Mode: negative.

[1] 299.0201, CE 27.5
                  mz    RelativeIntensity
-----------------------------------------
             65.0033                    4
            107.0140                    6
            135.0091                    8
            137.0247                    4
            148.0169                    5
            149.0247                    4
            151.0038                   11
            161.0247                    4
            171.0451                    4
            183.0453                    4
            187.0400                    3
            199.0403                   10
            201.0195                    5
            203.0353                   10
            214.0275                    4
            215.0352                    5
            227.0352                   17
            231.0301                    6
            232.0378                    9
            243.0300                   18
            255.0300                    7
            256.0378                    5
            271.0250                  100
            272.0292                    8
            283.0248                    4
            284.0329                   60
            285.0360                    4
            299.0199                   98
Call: Composition C15H7O7-; not identified further.
Peak assignments: 199.0403 = C12H7O3- loss of C3O4 | 215.0352 = C12H7O4- loss of C3O3 | 227.0352 = C13H7O4- loss of C2O3 | 243.0300 = C13H7O5- loss of C2O2 | 299.0199 = precursor

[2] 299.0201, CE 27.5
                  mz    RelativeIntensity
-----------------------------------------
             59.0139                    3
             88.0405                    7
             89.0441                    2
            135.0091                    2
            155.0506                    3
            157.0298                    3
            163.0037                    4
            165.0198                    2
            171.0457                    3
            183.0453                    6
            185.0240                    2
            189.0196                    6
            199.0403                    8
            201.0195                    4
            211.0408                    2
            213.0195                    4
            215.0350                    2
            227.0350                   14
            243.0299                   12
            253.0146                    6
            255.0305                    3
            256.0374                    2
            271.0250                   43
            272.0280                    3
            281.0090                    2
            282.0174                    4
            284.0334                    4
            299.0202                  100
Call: Composition C15H7O7-; not identified further.
Peak assignments: 183.0453 = C12H7O2- | 199.0403 = C12H7O3- loss of C3O4 | 211.0408 = C13H7O3- loss of C2O4 | 215.0350 = C12H7O4- loss of C3O3 | 227.0350 = C13H7O4- loss of C2O3 | 243.0299 = C13H7O5- loss of C2O2 | 299.0202 = precursor

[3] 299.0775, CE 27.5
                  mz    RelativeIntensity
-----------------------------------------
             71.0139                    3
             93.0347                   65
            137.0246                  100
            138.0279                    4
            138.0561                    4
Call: Likely formula C13H16O8 ([M-H]-, ion C13H15O8-).
Possible structures for C13H16O8 [M-H]- (probability): Benzoic acid + 1O, O-Hex, O=C(O)c1ccc(OC2OC(CO)C(O)C(O)C2O)cc1 (0.15) | not listed (0.85)
Peak assignments: 93.0347 = C6H5O- | 137.0246 = C7H5O3-

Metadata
Species named by the depositors: Rhynchosia volubilis
Acquired on: Q Exactive
Project: Reference metabolome of Rhynchosia volubilis, several tissues, redundant spectra removed
